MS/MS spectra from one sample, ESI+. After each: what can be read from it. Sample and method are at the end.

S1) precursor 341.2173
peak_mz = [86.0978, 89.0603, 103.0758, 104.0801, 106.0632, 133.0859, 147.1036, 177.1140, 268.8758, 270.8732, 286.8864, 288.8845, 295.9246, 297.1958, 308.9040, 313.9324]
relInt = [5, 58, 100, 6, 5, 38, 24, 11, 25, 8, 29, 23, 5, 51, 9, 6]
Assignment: Ion C15H33O8+, likely [M+H]+ of C15H32O8; structure open. Class: Organooxygen compounds. Confidence 0.96. Retention time: 0.1 min.
Possible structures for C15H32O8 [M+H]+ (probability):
  COCCOCCOCCOCCOCCOCCOCCO, p=46%
  other, p=54%
Assigned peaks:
  177.1140 = C8H17O4+
  147.1036 = C7H15O3+
  103.0758 = C5H11O2+
  89.0603 = C4H9O2+

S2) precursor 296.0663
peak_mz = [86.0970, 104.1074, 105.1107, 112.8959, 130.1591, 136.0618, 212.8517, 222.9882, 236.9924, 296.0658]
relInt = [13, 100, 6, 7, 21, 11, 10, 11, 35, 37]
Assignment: Glycero-3-phosphocholine, C[N+](C)(C)CCOP(=O)([O-])OCC(O)CO; C8H20NO6P, [M+K]+. No standard was run. Class: Glycerophospholipids. Confidence 0.91. Retention time: 0.3 min.
Possible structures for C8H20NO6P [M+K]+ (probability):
  Glycero-3-phosphocholine, C[N+](C)(C)CCOP(=O)([O-])OCC(O)CO, p=91%
  other, p=9%
Assigned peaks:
  296.0658 = precursor
  236.9924 = C5H11KO6P+ from *CCOP(=O)([O-])OCC(O)CO
  104.1074 = C5H14NO+ choline
  86.0970 = C5H12N+

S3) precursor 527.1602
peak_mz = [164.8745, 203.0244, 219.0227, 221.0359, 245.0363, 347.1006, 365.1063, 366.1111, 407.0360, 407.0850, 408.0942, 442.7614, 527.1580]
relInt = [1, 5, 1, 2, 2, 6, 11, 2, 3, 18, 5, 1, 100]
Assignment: Ion formula C18H32NaO16+; adduct and structure open. Confidence 0.94. Retention time: 0.9 min.
Assigned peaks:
  527.1580 = precursor
  365.1063 = C12H22NaO11+

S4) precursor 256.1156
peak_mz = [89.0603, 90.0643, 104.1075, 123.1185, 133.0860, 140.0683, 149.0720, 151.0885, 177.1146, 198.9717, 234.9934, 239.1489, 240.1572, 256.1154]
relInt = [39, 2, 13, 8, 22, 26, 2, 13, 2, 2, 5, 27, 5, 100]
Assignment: Ion C10H19NNaO5+, likely [M+Na]+ of C10H19NO5; structure open. Confidence 0.90. Retention time: 1.0 min.
Assigned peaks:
  256.1154 = precursor
  177.1146 = C8H17O4+ (C2H2NNaO lost)
  140.0683 = C5H11NNaO2+
  123.1185 = C9H15+
  104.1075 = C5H14NO+
  89.0603 = C4H9O2+

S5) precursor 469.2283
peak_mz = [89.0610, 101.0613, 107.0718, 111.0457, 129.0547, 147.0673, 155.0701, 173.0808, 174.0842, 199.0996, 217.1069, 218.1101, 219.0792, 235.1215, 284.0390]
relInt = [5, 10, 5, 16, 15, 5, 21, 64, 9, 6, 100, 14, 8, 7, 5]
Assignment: Ion formula C20H37O12+; adduct and structure open. Confidence 0.96. Retention time: 1.9 min.
Assigned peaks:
  219.0792 = C16H11O+
  147.0673 = C6H11O4+
  129.0547 = C6H9O3+
  111.0457 = C6H7O2+
  107.0718 = C4H11O3+
  101.0613 = C5H9O2+
  89.0610 = C4H9O2+

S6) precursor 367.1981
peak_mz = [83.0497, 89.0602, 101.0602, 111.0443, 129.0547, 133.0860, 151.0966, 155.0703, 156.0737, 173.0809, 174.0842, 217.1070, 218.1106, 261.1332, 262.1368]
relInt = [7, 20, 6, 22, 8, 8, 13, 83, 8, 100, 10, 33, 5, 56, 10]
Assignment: Ion C16H31O9+, likely [M+H]+ of C16H30O9; structure open. Confidence 1.00. Retention time: 2.6 min.
Possible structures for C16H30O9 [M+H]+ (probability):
  O=C(O)CCCCC(=O)OCCOCCOCCOCCOCCO, p=16%
  O=C(CCCCC(=O)OCCOCCOCCO)OCCOCCO (in silico), p=6%
  other, p=78%
Assigned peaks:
  261.1332 = C12H21O6+
  151.0966 = C6H15O4+
  129.0547 = C6H9O3+
  111.0443 = C6H7O2+
  101.0602 = C5H9O2+
  89.0602 = C4H9O2+
  83.0497 = C5H7O+

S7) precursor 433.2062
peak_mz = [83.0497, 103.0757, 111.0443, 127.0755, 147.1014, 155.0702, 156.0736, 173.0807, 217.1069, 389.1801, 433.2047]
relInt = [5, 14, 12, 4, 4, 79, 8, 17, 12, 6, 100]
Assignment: Ion C18H34NaO10+, likely [M+Na]+ of C18H34O10; structure open. This ion alone may not settle the call. Confidence 0.91. Retention time: 2.7 min.
Assigned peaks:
  433.2047 = precursor
  147.1014 = C7H15O3+
  127.0755 = C7H11O2+
  111.0443 = C6H7O2+
  103.0757 = C5H11O2+
  83.0497 = C5H7O+

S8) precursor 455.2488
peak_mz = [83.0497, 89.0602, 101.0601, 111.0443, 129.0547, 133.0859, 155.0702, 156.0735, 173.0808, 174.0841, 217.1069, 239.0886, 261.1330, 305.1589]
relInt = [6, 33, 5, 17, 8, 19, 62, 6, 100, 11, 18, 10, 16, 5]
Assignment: Ion C20H39O11+, likely [M+H]+ of C20H38O11; structure open. Confidence 0.98. Retention time: 2.8 min.
Possible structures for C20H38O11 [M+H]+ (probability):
  O=C(O)CCCCC(=O)OCCOCCOCCOCCOCCOCCOCCO, p=43%
  other, p=57%
Assigned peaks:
  305.1589 = C14H25O7+
  261.1330 = C12H21O6+
  129.0547 = C6H9O3+
  111.0443 = C6H7O2+
  101.0601 = C5H9O2+
  89.0602 = C4H9O2+
  83.0497 = C5H7O+

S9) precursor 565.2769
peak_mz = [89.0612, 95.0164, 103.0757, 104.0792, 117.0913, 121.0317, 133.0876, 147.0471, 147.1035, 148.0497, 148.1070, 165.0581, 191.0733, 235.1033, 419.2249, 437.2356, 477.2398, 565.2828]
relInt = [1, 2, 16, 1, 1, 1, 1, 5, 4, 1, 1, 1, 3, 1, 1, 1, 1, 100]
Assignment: Ion C24H46NaO13+, likely [M+Na]+ of C24H46O13; structure open. This ion alone may not settle the call. Confidence 0.92. Retention time: 3.0 min.
Assigned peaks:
  565.2828 = precursor
  477.2398 = C22H37O11+ (C2H9NaO2 lost)
  419.2249 = C18H36NaO9+
  147.1035 = C7H15O3+
  117.0913 = C6H13O2+
  103.0757 = C5H11O2+
  89.0612 = C4H9O2+

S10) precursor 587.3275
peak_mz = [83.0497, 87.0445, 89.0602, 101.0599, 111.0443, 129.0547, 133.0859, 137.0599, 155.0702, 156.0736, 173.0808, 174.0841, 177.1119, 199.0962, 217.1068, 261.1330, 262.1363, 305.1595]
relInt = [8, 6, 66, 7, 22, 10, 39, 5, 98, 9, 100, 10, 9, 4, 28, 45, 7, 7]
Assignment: Ion formula C26H51O14+; adduct and structure open. Confidence 0.99. Retention time: 3.1 min.
Assigned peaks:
  305.1595 = C14H25O7+
  261.1330 = C12H21O6+
  199.0962 = C10H15O4+
  177.1119 = C8H17O4+
  137.0599 = C8H9O2+
  129.0547 = C6H9O3+
  111.0443 = C6H7O2+
  101.0599 = C5H9O2+
  89.0602 = C4H9O2+
  87.0445 = C4H7O2+
  83.0497 = C5H7O+

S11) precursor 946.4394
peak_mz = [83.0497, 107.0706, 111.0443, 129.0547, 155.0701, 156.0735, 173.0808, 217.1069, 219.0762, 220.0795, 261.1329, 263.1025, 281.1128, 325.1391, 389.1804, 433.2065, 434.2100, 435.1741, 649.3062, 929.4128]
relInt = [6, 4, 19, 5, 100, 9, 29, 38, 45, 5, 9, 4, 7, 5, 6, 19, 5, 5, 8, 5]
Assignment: Not annotated. Retention time: 5.2 min.

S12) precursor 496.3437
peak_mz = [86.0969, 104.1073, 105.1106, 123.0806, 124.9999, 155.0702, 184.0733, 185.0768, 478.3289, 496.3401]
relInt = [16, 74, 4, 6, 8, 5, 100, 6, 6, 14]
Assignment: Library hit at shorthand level: LPC 16:0 | C24H51NO7P | [M]+. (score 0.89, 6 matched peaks). Retention time: 6.0 min.
Assigned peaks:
  496.3401 = precursor
  478.3289 = C24H49NO6P+ (H2O lost)
  184.0733 = C5H15NO4P+
  124.9999 = C2H6O4P+
  104.1073 = C5H14NO+
  86.0969 = C5H12N+

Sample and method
Sample origin: Homo sapiens
Mass spectrometer: Q Exactive
Study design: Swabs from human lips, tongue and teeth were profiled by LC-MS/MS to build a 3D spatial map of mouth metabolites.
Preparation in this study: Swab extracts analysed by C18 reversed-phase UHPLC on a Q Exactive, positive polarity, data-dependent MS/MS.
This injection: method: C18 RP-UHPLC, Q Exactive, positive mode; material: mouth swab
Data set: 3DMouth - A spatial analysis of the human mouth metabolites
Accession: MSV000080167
